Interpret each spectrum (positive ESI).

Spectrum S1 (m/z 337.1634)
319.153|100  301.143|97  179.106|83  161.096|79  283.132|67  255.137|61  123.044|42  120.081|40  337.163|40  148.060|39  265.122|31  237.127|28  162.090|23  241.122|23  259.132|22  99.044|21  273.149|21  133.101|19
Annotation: Best formula C18H24O6 as [M+H]+; not identified further. Retention 170 s.
Fragment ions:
  m/z 99.044 C5H7O2+
  m/z 123.044 C7H7O2+
  m/z 133.101 C10H13+
  m/z 161.096 C11H13O+
  m/z 179.106 C11H15O2+
  m/z 237.127 C17H17O+
  m/z 241.122 C16H17O2+ (loss of C2H8O4)
  m/z 255.137 C17H19O2+ (loss of CH6O4)
  m/z 259.132 C16H19O3+ (loss of C2H6O3)
  m/z 265.122 C18H17O2+ (loss of H8O4)
  m/z 273.149 C17H21O3+ (loss of CH2O2 + H2O)
  m/z 283.132 C18H19O3+ (loss of 3 H2O)
  m/z 301.143 C18H21O4+ (loss of 2 H2O)
  m/z 319.153 C18H23O5+ (loss of H2O)
  m/z 337.163 C18H25O6+ (precursor)

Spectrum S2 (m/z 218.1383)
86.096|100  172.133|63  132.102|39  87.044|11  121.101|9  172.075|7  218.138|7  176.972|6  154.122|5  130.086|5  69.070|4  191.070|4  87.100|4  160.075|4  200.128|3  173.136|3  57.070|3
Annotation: The ion is C10H20NO4+. Likely class: Carboxylic acids and derivatives. (p = 1.00). Retention 171 s.
Fragment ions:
  m/z 69.070 C5H9+
  m/z 86.096 C5H12N+
  m/z 87.044 C4H7O2+
  m/z 121.101 C9H13+ (loss of CH7NO4)
  m/z 130.086 C6H12NO2+ (loss of C4H8O2)
  m/z 132.102 C6H14NO2+ (loss of C4H6O2)
  m/z 154.122 C9H16NO+ (loss of CH2O2 + H2O)
  m/z 172.133 C9H18NO2+ (loss of CH2O2)
  m/z 218.138 C10H20NO4+ (precursor)

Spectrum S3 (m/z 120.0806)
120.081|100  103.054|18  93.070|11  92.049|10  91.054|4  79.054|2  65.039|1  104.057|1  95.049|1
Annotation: The ion is C8H10N+. (p = 1.00). Retention 172 s.
Fragment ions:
  m/z 65.039 C5H5+ (loss of C3H5N)
  m/z 79.054 C6H7+ (loss of C2H3N)
  m/z 91.054 C7H7+ (loss of CH3N)
  m/z 92.049 C6H6N+ (loss of C2H4)
  m/z 93.070 C7H9+ (loss of HCN)
  m/z 103.054 C8H7+ (loss of NH3)
  m/z 120.081 C8H10N+ (precursor)

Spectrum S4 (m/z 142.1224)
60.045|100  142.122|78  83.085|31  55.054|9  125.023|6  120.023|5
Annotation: C8H16NO+; most likely C8H15NO as [M+H]+. No structure assigned. (p = 0.93). Retention 172 s.
Ranked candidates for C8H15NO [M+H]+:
  N-Cyclohexylacetamide, CC(=O)NC1CCCCC1: 0.47
  other: 0.53
Fragment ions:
  m/z 55.054 C4H7+ (loss of C4H9NO)
  m/z 60.045 C2H6NO+ (loss of C6H10)
  m/z 83.085 C6H11+ (loss of C2H5NO)
  m/z 142.122 C8H16NO+ (precursor)

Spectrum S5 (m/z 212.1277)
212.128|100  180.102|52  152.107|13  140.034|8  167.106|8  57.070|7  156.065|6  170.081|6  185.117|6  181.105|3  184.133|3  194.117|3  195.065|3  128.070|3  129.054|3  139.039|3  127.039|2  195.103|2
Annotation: C11H18NO3+; most likely C11H17NO3 as [M+H]+. No structure assigned. (p = 0.95). Retention 173 s.
Fragment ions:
  m/z 57.070 C4H9+
  m/z 127.039 C6H7O3+ (loss of C5H11N)
  m/z 128.070 C6H10NO2+ (loss of C5H8O)
  m/z 129.054 C6H9O3+ (loss of C5H9N)
  m/z 139.039 C7H7O3+ (loss of C4H11N)
  m/z 140.034 C6H6NO3+ (loss of C5H12)
  m/z 152.107 C9H14NO+ (loss of C2H4O2)
  m/z 156.065 C7H10NO3+ (loss of C4H8)
  m/z 167.106 C10H15O2+ (loss of CH3NO)
  m/z 170.081 C8H12NO3+ (loss of C3H6)
  m/z 180.102 C10H14NO2+ (loss of CH4O)
  m/z 184.133 C10H18NO2+ (loss of CO)
  m/z 185.117 C10H17O3+ (loss of HCN)
  m/z 194.117 C11H16NO2+ (loss of H2O)
  m/z 212.128 C11H18NO3+ (precursor)

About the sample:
Species: Alternaria
Mass spectrometer: Q Exactive
Time: 3 weeks
Method: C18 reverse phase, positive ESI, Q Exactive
Extract: ethyl acetate
Material: fungal culture extract
Study: Chemical and Genetic Fungal Diversity
MassIVE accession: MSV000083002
